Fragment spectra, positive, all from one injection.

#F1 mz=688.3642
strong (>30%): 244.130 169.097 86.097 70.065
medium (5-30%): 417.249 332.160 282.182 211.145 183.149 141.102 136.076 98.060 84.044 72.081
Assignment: Likely formula C33H49N7O9 ([M+H]+, ion C33H50N7O9+). Likely class: Polypeptides. Retention time: 2.6 min.
Fragment ions: 70.065 = C4H8N+ | 72.081 = C4H10N+ | 84.044 = C4H6NO+ | 86.097 = C5H12N+ | 98.060 = C5H8NO+ | 136.076 = C8H10NO+ | 141.102 = C7H13N2O+ | 169.097 = C8H13N2O2+ | 183.149 = C10H19N2O+ | 211.145 = C11H19N2O2+ | 244.130 = C10H18N3O4+ | 282.182 = C14H24N3O3+

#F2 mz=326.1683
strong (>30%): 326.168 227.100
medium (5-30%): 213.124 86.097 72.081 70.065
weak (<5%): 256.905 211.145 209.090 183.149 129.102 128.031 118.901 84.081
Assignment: Likely formula C13H25N3O5 ([M+Na]+, ion C13H25N3NaO5+). Retention time: 1.1 min.
Structure candidates for C13H25N3O5 [M+Na]+, most likely first: Ser-Val-Val, CC(C)C(NC(=O)C(NC(=O)C(N)CO)C(C)C)C(=O)O: 0.31 | Val-Ser-Val, CC(C)C(N)C(=O)NC(CO)C(=O)NC(C(=O)O)C(C)C: 0.04 | none of these: 0.65
Fragment ions: 70.065 = C4H8N+ | 72.081 = C4H10N+ | 84.081 = C5H10N+ | 86.097 = C5H12N+ | 128.031 = C3H7NNaO3+ loss of C10H18N2O2 | 129.102 = C6H13N2O+ loss of C7H12NNaO4 | 183.149 = C10H19N2O+ loss of C3H6NNaO4 | 209.090 = C8H14N2NaO3+ loss of C5H11NO2 | 211.145 = C11H19N2O2+ loss of C2H6NNaO3 | 213.124 = C10H17N2O3+ loss of C3H8NNaO2 | 227.100 = C8H16N2NaO4+ loss of C5H9NO | 326.168 = precursor

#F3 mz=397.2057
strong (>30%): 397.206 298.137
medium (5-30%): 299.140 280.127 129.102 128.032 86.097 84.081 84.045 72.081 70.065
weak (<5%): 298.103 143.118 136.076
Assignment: Likely formula C16H30N4O6 ([M+Na]+, ion C16H30N4NaO6+). Retention time: 1.3 min.
Fragment ions: 70.065 = C4H8N+ | 72.081 = C4H10N+ | 84.045 = C4H6NO+ | 84.081 = C5H10N+ | 86.097 = C5H12N+ | 128.032 = C3H7NNaO3+ | 129.102 = C6H13N2O+ | 136.076 = C8H10NO+ | 143.118 = C7H15N2O+ | 280.127 = C11H19N3NaO4+ loss of C5H11NO2 | 298.137 = C11H21N3NaO5+ loss of C5H9NO | 397.206 = precursor

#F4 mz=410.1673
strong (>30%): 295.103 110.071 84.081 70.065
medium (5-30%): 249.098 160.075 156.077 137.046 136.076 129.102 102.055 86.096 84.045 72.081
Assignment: Likely formula C17H23N5O7 ([M+H]+, ion C17H24N5O7+). Likely class: Polypeptides. Retention time: 0.4 min.
Structure candidates for C17H23N5O7 [M+H]+, most likely first: CC(=O)NC(CC(=O)O)C(=O)NC(Cc1cnc[nH]1)C(=O)N1CCCC1C(=O)O (in silico): 0.20 | none of these: 0.80
Fragment ions: 70.065 = C4H8N+ | 72.081 = C4H10N+ | 84.045 = C4H6NO+ | 84.081 = C5H10N+ | 86.096 = C5H12N+ | 102.055 = C4H8NO2+ | 110.071 = C5H8N3+ | 129.102 = C6H13N2O+ | 136.076 = C8H10NO+ | 137.046 = C5H5N4O+ | 156.077 = C6H10N3O2+ | 160.075 = C10H10NO+ | 249.098 = C11H13N4O3+ loss of C6H11NO4 | 295.103 = C12H15N4O5+ loss of C5H9NO2

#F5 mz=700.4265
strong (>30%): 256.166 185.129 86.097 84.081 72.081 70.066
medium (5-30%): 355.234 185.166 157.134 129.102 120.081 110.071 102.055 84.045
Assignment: Composition C32H58N7O10+; not identified further. Retention time: 3.1 min.
Fragment ions: 70.066 = C4H8N+ | 72.081 = C4H10N+ | 84.045 = C4H6NO+ | 84.081 = C5H10N+ | 86.097 = C5H12N+ | 102.055 = C4H8NO2+ | 110.071 = C5H8N3+ | 120.081 = C8H10N+ | 129.102 = C6H13N2O+ | 157.134 = C8H17N2O+ | 185.129 = C9H17N2O2+ | 185.166 = C10H21N2O+ | 256.166 = C12H22N3O3+

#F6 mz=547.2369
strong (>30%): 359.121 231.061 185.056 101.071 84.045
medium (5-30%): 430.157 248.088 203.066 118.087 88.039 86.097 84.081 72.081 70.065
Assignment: Likely formula C21H34N6O11 ([M+H]+, ion C21H35N6O11+). Likely class: Carboxylic acids and derivatives. Retention time: 0.5 min.
Structure candidates for C21H34N6O11 [M+H]+, most likely first: CC(NC(=O)C(CCC(N)=O)NC(=O)C(CC(=O)O)NC(=O)C(N)CC(=O)O)C(=O)NC(C(=O)O)C(C)C (in silico): 0.17 | none of these: 0.83
Fragment ions: 70.065 = C4H8N+ | 72.081 = C4H10N+ | 84.045 = C4H6NO+ | 84.081 = C5H10N+ | 86.097 = C5H12N+ | 88.039 = C3H6NO2+ | 101.071 = C4H9N2O+ | 118.087 = C5H12NO2+ | 185.056 = C7H9N2O4+ | 203.066 = C7H11N2O5+ | 231.061 = C8H11N2O6+ | 248.088 = C8H14N3O6+ | 359.121 = C13H19N4O8+ loss of C8H16N2O3 | 430.157 = C16H24N5O9+ loss of C5H11NO2

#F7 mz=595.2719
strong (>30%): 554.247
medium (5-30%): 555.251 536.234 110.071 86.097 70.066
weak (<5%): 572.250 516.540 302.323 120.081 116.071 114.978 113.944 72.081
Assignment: Composition C26H47N2O9S2+; not identified further. This ion alone may not settle the call. Retention time: 3.9 min.
Fragment ions: 70.066 = C4H8N+ | 86.097 = C5H12N+ | 536.234 = C24H42NO8S2+ loss of C2H5NO | 554.247 = C24H44NO9S2+ loss of C2H3N

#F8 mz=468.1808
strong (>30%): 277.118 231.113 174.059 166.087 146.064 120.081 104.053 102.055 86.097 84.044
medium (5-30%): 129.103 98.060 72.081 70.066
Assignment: Likely formula C21H29N3O7S ([M+H]+, ion C21H30N3O7S+). Likely class: Polypeptides. Retention time: 3.4 min.
Structure candidates for C21H29N3O7S [M+H]+, most likely first: CSCCC(NC(C)=O)C(=O)NC(CCC(=O)O)C(=O)NC(Cc1ccccc1)C(=O)O (in silico): 0.22 | none of these: 0.78
Fragment ions: 70.066 = C4H8N+ | 72.081 = C4H10N+ | 84.044 = C4H6NO+ | 86.097 = C5H12N+ | 98.060 = C5H8NO+ | 102.055 = C4H8NO2+ | 104.053 = C4H10NS+ | 120.081 = C8H10N+ | 129.103 = C6H13N2O+ | 146.064 = C6H12NOS+ | 166.087 = C9H12NO2+ | 174.059 = C7H12NO2S+ | 231.113 = C13H15N2O2+ | 277.118 = C14H17N2O4+ loss of C7H13NO3S

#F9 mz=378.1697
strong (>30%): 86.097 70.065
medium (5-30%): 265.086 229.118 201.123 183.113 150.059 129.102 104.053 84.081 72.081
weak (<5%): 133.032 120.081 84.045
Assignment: Likely formula C15H27N3O6S ([M+H]+, ion C15H28N3O6S+). Likely class: Polypeptides. Retention time: 2.1 min.
Structure candidates for C15H27N3O6S [M+H]+, most likely first: Ile-Asp-Met, CCC(C)C(N)C(=O)NC(CC(=O)O)C(=O)NC(CCSC)C(=O)O: 0.50 | none of these: 0.50
Fragment ions: 70.065 = C4H8N+ | 72.081 = C4H10N+ | 84.045 = C4H6NO+ | 84.081 = C5H10N+ | 86.097 = C5H12N+ | 104.053 = C4H10NS+ | 120.081 = C8H10N+ | 129.102 = C6H13N2O+ | 133.032 = C5H9O2S+ | 150.059 = C5H12NO2S+ | 183.113 = C9H15N2O2+ loss of C6H13NO4S | 201.123 = C9H17N2O3+ loss of C6H11NO3S | 229.118 = C10H17N2O4+ loss of C5H11NO2S | 265.086 = C9H17N2O5S+ loss of C6H11NO

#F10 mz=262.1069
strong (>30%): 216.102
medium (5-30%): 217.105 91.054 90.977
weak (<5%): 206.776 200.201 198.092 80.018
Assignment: Composition C14H16NO4+; not identified further. Retention time: 3.5 min.
Fragment ions: 91.054 = C7H7+ loss of C7H9NO4 | 198.092 = C13H12NO+ loss of CH2O2 + H2O | 216.102 = C13H14NO2+ loss of CH2O2

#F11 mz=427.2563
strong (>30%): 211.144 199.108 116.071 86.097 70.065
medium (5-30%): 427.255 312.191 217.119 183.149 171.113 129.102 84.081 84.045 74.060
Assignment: Likely formula C20H34N4O6 ([M+H]+, ion C20H35N4O6+). Retention time: 2.4 min.
Structure candidates for C20H34N4O6 [M+H]+, most likely first: CC(C)CC(N)C(=O)N1CCCC1C(=O)NC(C(=O)N1CCCC1C(=O)O)C(C)O (in silico): 0.11 | CCC(C)C(N)C(=O)N1CCCC1C(=O)NC(C(=O)N1CCCC1C(=O)O)C(C)O (in silico): 0.07 | none of these: 0.82
Fragment ions: 70.065 = C4H8N+ | 74.060 = C3H8NO+ | 84.045 = C4H6NO+ | 84.081 = C5H10N+ | 86.097 = C5H12N+ | 116.071 = C5H10NO2+ | 129.102 = C6H13N2O+ | 171.113 = C8H15N2O2+ | 183.149 = C10H19N2O+ | 199.108 = C9H15N2O3+ | 211.144 = C11H19N2O2+ | 217.119 = C9H17N2O4+ | 312.191 = C15H26N3O4+ loss of C5H9NO2 | 427.255 = precursor

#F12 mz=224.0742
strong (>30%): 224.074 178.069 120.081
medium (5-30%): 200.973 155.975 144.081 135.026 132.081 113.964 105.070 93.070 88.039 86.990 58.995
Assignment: Likely formula C11H13NO2S ([M+H]+, ion C11H14NO2S+). Likely class: Carboxylic acids and derivatives. Retention time: 2.8 min.
Structure candidates for C11H13NO2S [M+H]+, most likely first: 2-(4-methylphenyl)-1,3-thiazolidine-4-carboxylic acid, Cc1ccc(C2NC(C(=O)O)CS2)cc1: 0.40 | 2-(2-methylphenyl)-1,3-thiazolidine-4-carboxylic acid, Cc1ccccc1C1NC(C(=O)O)CS1: 0.05 | 2-(3-methylphenyl)-1,3-thiazolidine-4-carboxylic acid, Cc1cccc(C2NC(C(=O)O)CS2)c1: 0.05 | none of these: 0.50
Fragment ions: 58.995 = C2H3S+ loss of C9H11NO2 | 86.990 = C3H3OS+ loss of C8H11NO | 88.039 = C3H6NO2+ loss of C8H8S | 93.070 = C7H9+ loss of C4H5NO2S | 105.070 = C8H9+ loss of C3H5NO2S | 113.964 = C3NO2S+ loss of C8H14 | 120.081 = C8H10N+ loss of C3H4O2S | 132.081 = C9H10N+ loss of C2H4O2S | 135.026 = C8H7S+ loss of C3H7NO2 | 144.081 = C10H10N+ loss of CH4O2S | 178.069 = C10H12NS+ loss of CH2O2 | 224.074 = precursor

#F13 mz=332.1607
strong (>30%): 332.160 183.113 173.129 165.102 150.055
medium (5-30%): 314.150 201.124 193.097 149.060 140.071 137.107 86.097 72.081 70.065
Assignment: C17H22N3O4+ fits the precursor and fragments; [M+H]+ of C17H21N3O4. Structure not assigned. Retention time: 2.6 min.
Fragment ions: 70.065 = C4H8N+ | 72.081 = C4H10N+ | 86.097 = C5H12N+ | 137.107 = C8H13N2+ loss of C9H9NO4 | 140.071 = C7H10NO2+ loss of C10H12N2O2 | 149.060 = C9H9O2+ loss of C8H13N3O2 | 150.055 = C8H8NO2+ loss of C9H14N2O2 | 165.102 = C9H13N2O+ loss of C8H9NO3 | 173.129 = C8H17N2O2+ loss of C9H5NO2 | 183.113 = C9H15N2O2+ loss of C8H7NO2 | 193.097 = C10H13N2O2+ loss of C7H9NO2 | 201.124 = C9H17N2O3+ loss of C8H5NO | 314.150 = C17H20N3O3+ loss of H2O | 332.160 = precursor

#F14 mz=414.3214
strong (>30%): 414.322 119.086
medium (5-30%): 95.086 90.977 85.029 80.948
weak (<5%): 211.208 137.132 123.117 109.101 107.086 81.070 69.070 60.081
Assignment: Composition C23H44NO5+; not identified further. Retention time: 5.7 min.
Fragment ions: 85.029 = C4H5O2+ | 95.086 = C7H11+ | 119.086 = C9H11+ | 414.322 = precursor

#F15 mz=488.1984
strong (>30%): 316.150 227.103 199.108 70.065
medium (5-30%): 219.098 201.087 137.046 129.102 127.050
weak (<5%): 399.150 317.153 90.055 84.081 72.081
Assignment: Likely formula C19H29N5O10 ([M+H]+, ion C19H30N5O10+). Likely class: Polypeptides. Retention time: 0.4 min.
Structure candidates for C19H29N5O10 [M+H]+, most likely first: CC(NC(=O)C(CCC(=O)O)NC(=O)C1CCCN1C(=O)C(CC(=O)O)NC(=O)CN)C(=O)O (in silico): 0.17 | none of these: 0.83
Fragment ions: 70.065 = C4H8N+ | 84.081 = C5H10N+ | 127.050 = C5H7N2O2+ | 129.102 = C6H13N2O+ | 137.046 = C5H5N4O+ | 199.108 = C9H15N2O3+ | 201.087 = C8H13N2O4+ | 219.098 = C8H15N2O5+ | 227.103 = C10H15N2O4+ | 316.150 = C13H22N3O6+ loss of C6H8N2O4 | 399.150 = C16H23N4O8+ loss of C3H7NO2

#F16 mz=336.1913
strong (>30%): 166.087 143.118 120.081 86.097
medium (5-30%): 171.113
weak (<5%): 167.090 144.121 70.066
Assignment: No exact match. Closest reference: Glu-Val-Phe, CC(C)C(NC(=O)C(N)CCC(=O)O)C(=O)NC(Cc1ccccc1)C(=O)O ([M+H]+ 394.1973), shifted by -58.0055 (-C2H2O2). 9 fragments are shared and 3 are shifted. Ion C17H26N3O4+, neutral C17H25N3O4. The link is tentative. Retention time: 3.0 min.
Fragment ions: 70.066 = C4H8N+ | 86.097 = C5H12N+ | 120.081 = C8H10N+ | 143.118 = C7H15N2O+ loss of C10H11NO3 | 166.087 = C9H12NO2+ loss of C8H14N2O2 | 171.113 = C8H15N2O2+ loss of C9H11NO2
